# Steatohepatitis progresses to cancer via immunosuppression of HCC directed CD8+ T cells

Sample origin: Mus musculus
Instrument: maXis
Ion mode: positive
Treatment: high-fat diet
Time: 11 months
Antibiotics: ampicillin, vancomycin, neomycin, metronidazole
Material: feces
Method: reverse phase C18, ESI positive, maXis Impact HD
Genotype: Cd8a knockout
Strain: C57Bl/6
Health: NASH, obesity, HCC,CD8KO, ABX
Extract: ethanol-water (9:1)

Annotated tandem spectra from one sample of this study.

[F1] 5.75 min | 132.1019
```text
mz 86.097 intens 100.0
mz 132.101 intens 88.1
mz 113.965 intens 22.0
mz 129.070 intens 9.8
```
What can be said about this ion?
Ion C6H14NO2+, likely [M+H]+ of C6H13NO2; structure open.
Candidates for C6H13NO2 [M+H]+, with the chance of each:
Isoleucine, CCC(C)C(N)C(=O)O 0.34
Leucine, CC(C)CC(N)C(=O)O 0.04
none of these 0.62

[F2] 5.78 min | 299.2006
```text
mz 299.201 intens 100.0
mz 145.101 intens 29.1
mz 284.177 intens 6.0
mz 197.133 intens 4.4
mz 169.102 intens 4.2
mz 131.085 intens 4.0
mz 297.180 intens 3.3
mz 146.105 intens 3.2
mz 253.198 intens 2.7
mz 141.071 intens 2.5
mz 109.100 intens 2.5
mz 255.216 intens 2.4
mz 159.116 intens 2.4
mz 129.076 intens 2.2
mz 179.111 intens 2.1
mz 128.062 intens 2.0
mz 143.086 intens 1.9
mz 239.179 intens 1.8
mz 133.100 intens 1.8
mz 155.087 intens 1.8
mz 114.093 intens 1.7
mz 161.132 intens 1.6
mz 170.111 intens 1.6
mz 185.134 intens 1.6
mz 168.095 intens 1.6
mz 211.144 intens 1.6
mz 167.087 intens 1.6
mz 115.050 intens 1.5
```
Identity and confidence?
Ion formula C20H27O2+; adduct and structure open.
Candidates, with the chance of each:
CC(C)(O)c1ccc2c(c1)CCC1C(C)(C(=O)O)CCCC21C as [M+H-H2O]+ 0.30
C=C(C)c1ccc2c(c1)CCC1C(C)(C(=O)O)CCCC21C as [M+H]+ 0.14
CC(C)c1ccc2c(c1)C(O)CC1C(C)(C(=O)O)CCCC21C as [M+H-H2O]+ 0.05
C=CCc1ccc2c(c1)CCC1C(C)(C(=O)O)CCCC21C as [M+H]+ 0.05
none of these 0.46

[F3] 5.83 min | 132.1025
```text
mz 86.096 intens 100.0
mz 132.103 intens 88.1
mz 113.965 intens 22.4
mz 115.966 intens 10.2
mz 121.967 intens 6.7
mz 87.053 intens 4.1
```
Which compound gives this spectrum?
Ion C6H14NO2+, likely [M+H]+ of C6H13NO2; structure open.
Candidates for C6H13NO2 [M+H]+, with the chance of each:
Isoleucine, CCC(C)C(N)C(=O)O 0.34
Leucine, CC(C)CC(N)C(=O)O 0.05
none of these 0.61

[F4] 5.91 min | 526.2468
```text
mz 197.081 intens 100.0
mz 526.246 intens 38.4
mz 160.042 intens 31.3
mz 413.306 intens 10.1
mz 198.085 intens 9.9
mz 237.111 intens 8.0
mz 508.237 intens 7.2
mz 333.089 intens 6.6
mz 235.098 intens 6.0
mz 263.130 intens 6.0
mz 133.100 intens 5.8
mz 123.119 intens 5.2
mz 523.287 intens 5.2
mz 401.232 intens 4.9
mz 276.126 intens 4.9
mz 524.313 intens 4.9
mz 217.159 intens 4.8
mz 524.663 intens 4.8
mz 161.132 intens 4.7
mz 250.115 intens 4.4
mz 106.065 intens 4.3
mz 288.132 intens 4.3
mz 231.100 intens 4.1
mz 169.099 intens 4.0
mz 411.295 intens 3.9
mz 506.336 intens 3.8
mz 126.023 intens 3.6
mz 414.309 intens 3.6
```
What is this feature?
No confident match or formula.

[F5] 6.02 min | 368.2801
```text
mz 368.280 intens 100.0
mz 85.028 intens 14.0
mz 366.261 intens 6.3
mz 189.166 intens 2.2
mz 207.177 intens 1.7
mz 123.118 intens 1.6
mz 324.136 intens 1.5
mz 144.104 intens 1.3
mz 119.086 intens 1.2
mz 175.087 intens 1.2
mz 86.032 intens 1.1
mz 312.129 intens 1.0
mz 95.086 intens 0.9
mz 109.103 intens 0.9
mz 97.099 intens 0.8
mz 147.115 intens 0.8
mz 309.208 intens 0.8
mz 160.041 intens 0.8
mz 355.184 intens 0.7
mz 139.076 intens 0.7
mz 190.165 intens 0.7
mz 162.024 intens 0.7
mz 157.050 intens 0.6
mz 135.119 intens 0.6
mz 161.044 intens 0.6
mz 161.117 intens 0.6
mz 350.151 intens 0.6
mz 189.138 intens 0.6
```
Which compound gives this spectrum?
Lipid: CAR 14:2 (C21H37NO4, [M+H]+).

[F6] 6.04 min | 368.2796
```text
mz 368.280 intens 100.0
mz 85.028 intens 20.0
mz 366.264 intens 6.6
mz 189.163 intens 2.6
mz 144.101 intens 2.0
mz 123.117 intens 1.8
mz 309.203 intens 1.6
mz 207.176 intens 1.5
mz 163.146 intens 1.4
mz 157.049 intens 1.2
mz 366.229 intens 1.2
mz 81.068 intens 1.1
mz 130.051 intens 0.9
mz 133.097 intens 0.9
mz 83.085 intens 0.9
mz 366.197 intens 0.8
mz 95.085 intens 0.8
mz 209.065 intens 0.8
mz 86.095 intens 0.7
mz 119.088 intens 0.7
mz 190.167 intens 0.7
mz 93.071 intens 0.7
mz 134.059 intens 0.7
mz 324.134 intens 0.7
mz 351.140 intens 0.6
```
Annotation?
acylcarnitine; CAR 14:2; C21H37NO4; [M+H]+.

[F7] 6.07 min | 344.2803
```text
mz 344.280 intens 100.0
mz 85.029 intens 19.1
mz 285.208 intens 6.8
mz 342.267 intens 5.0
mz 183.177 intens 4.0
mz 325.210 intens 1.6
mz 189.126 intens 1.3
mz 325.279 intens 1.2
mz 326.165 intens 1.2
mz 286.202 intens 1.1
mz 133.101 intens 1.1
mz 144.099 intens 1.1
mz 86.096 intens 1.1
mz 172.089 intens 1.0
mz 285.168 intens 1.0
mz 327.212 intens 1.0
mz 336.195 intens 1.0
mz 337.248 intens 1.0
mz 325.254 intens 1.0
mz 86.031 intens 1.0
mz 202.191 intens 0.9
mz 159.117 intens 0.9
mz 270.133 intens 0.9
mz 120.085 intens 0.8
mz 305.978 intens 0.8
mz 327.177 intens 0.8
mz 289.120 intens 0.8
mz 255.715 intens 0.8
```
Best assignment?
Ion formula C19H38NO4+; adduct and structure open. Likely class: Fatty Acyls.

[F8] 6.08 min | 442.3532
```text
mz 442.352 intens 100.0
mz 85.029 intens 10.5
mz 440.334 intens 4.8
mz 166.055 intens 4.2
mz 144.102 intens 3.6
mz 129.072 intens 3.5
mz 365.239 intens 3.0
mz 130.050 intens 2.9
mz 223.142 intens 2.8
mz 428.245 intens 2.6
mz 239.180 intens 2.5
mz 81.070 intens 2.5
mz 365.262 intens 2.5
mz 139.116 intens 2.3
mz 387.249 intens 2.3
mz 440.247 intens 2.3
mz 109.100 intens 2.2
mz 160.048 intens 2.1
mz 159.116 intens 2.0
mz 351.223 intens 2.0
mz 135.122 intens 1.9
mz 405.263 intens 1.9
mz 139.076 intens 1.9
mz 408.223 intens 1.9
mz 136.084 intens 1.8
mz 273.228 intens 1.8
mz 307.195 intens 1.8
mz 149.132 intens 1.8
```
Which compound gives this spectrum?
Level 3: CAR 18:1;O | C25H47NO5 | [M+H]+.

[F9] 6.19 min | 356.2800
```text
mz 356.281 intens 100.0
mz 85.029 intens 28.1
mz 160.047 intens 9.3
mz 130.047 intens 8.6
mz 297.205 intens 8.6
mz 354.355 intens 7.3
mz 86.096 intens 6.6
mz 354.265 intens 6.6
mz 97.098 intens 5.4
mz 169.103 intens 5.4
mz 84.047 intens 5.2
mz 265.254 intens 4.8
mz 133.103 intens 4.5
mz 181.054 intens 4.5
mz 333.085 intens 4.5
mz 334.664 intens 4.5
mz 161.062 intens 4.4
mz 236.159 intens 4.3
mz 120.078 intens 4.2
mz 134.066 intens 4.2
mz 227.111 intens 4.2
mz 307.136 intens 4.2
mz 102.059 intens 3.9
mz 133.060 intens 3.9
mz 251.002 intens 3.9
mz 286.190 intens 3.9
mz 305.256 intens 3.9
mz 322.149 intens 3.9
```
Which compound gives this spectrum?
Fragment formulas: 297.205 C17H29O4+, 265.254 C18H33O+, 169.103 C13H13+, 86.096 C5H12N+, 85.029 C4H5O2+. Lipid: CAR 13:1 (C20H37NO4, [M+H]+).

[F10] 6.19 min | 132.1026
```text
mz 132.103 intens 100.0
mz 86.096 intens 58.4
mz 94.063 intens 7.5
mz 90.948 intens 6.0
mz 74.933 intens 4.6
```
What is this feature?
Ion C6H14NO2+, likely [M+H]+ of C6H13NO2; structure open.
Candidates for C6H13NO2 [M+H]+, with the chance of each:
Isoleucine, CCC(C)C(N)C(=O)O 0.34
Leucine, CC(C)CC(N)C(=O)O 0.04
none of these 0.62

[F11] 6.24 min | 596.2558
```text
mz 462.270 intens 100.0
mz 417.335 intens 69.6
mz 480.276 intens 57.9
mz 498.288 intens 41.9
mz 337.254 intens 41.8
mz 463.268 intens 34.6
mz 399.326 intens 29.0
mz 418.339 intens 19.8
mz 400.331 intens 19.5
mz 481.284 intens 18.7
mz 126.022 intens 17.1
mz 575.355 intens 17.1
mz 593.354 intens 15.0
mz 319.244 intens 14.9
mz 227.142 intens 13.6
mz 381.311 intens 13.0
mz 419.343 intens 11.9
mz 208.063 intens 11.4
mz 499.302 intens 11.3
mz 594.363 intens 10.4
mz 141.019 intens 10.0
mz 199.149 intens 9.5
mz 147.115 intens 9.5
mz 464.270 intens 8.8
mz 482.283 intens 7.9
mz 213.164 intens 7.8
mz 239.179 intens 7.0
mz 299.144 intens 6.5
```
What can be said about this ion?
Ion formula C26H46NO10S2+; adduct and structure open.
Candidates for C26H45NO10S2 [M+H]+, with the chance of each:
3-Sulfocholyltaurine, CC(CCC(=O)NCCS(=O)(=O)O)C1CCC2C3C(O)CC4CC(OS(=O)(=O)O)CCC4(C)C3CC(O)C12C 0.19
CC(CCC(=O)NCCS(=O)(=O)O)C1CCC2C3C(OS(=O)(=O)O)CC4CC(O)CCC4(C)C3CC(O)C12C 0.05
CC(CCC(=O)NCCS(=O)(=O)O)C1CCC2C3C(OS(=O)(=O)O)C(O)C4CC(O)CCC4(C)C3CCC12C 0.05
none of these 0.71

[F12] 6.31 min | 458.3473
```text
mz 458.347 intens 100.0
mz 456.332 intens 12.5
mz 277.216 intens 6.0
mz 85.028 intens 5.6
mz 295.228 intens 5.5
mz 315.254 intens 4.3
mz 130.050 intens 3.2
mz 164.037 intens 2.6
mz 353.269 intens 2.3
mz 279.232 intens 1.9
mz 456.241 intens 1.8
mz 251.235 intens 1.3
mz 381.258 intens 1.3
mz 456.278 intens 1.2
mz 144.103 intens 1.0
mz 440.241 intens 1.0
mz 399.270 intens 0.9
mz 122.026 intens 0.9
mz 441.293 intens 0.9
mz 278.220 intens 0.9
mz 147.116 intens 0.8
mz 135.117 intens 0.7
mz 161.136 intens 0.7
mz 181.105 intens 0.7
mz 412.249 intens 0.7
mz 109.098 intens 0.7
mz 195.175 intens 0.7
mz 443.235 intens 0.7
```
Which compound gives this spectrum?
acylcarnitine; CAR 18:1;O2; C25H47NO6; [M+H]+. The places of the oxygens and of any double bond are not determined.

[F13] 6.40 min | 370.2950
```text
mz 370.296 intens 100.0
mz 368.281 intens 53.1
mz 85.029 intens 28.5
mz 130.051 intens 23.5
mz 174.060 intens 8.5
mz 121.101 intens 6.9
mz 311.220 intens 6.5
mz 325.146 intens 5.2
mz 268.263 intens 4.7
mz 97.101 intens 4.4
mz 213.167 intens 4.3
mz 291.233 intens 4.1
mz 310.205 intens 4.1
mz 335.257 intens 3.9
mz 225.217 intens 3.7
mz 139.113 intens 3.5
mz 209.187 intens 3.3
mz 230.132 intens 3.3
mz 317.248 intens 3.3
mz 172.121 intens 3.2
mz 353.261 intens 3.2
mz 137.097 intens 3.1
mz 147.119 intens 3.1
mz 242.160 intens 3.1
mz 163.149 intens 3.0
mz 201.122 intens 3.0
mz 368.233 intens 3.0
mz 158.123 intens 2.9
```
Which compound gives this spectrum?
[M+H]+ of CAR 14:1, C21H39NO4 (rule-based lipid annotation). The chain is known only by its carbons and double bonds.

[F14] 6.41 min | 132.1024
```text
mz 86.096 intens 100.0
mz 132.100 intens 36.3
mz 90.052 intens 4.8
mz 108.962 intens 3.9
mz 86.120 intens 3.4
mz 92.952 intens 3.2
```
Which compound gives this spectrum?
Ion C6H14NO2+, likely [M+H]+ of C6H13NO2; structure open. Likely class: Carboxylic acids and derivatives.
Candidates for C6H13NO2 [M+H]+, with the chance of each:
Isoleucine, CCC(C)C(N)C(=O)O 0.21
Leucine, CC(C)CC(N)C(=O)O 0.05
none of these 0.74

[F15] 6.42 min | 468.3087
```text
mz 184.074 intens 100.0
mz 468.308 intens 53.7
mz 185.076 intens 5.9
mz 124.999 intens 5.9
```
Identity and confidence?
Ion formula C22H47NO7P+; adduct and structure open. Likely class: Glycerophospholipids.

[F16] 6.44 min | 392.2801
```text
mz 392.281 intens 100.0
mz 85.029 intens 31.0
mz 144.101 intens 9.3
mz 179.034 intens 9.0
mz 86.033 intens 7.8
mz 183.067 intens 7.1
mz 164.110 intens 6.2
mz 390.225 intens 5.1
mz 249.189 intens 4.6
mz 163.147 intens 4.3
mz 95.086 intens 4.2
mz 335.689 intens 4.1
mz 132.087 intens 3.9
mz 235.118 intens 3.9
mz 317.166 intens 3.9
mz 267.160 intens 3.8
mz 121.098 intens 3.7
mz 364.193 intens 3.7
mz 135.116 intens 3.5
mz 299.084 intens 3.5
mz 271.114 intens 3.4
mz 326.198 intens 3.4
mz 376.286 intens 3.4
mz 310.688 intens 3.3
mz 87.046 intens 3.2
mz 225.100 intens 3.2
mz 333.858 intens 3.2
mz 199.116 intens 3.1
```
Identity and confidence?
Ion formula C21H39NNaO4+; adduct and structure open. Another ion of the same compound would help confirm this.

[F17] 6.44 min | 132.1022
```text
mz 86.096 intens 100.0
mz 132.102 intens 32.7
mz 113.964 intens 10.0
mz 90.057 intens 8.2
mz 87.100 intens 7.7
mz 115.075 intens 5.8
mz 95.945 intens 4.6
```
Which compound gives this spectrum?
Ion C6H14NO2+, likely [M+H]+ of C6H13NO2; structure open. Likely class: Carboxylic acids and derivatives.
Candidates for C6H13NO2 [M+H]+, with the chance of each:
Leucine, CC(C)CC(N)C(=O)O 0.49
2-(propylamino)propanoic acid, CCCNC(C)C(=O)O 0.04
2-(propan-2-ylamino)propanoic acid, CC(C)NC(C)C(=O)O 0.04
none of these 0.43

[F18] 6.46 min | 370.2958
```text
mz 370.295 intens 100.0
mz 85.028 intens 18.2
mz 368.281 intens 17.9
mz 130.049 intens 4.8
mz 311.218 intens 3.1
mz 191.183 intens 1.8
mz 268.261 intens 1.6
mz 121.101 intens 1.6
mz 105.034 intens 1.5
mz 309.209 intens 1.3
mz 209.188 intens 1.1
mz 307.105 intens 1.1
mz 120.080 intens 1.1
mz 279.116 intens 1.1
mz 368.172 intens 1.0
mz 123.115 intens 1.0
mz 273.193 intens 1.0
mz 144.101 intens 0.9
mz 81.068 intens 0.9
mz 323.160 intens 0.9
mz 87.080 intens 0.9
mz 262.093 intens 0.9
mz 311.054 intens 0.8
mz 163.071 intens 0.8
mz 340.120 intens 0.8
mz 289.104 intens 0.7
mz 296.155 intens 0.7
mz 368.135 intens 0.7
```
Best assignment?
[M+H]+ of CAR 14:1, C21H39NO4 (rule-based lipid annotation).

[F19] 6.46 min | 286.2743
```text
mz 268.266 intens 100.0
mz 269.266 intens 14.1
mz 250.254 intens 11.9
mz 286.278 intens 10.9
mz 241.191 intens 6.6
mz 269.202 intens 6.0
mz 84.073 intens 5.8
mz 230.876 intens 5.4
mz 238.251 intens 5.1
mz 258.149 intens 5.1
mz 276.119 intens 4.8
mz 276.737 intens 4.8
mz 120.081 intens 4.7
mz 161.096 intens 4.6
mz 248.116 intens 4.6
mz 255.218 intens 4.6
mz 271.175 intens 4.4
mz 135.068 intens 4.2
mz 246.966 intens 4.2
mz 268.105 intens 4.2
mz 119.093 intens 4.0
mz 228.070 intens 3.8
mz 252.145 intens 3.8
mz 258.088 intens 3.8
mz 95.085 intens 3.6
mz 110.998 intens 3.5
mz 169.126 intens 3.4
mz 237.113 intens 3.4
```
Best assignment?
Fragments: 268.266 C17H34NO+, 250.254 C17H32N+, 238.251 C16H32N+. Ion C17H36NO2+, likely [M+H]+ of C17H35NO2; structure open.

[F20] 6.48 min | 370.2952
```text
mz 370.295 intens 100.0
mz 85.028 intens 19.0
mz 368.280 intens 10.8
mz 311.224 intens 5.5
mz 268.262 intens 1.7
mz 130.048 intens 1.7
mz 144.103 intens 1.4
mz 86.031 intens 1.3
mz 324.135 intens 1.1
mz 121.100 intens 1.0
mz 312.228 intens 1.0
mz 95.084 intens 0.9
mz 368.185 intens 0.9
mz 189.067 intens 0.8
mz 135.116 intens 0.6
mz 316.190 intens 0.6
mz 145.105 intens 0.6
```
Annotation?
Lipid: CAR 14:1 (C21H39NO4, [M+H]+).

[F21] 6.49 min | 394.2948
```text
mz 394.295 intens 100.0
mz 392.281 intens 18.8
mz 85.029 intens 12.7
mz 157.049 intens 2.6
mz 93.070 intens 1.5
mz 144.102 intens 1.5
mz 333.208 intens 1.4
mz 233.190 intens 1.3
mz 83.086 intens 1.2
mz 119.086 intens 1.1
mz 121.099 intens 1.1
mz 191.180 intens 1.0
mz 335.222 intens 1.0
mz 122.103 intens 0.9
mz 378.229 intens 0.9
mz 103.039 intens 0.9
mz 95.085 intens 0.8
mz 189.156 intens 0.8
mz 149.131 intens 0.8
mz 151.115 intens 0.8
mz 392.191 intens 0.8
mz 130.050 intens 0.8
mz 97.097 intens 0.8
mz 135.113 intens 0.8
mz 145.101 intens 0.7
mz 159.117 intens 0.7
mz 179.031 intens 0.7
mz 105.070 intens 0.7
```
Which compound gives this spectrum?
Assigned ions: 157.049 C7H9O4+, 93.070 C7H9+, 85.029 C4H5O2+. Fragments are those of a acylcarnitine. Mass fits CAR 16:3, C23H39NO4, as [M+H]+.

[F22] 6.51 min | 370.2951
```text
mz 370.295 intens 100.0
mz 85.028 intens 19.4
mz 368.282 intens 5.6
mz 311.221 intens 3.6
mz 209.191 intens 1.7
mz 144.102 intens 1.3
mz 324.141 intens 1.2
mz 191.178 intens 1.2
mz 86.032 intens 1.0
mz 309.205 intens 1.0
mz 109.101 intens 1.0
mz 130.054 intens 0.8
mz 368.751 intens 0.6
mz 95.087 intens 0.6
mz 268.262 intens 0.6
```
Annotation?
acylcarnitine; CAR 14:1; C21H39NO4; [M+H]+.
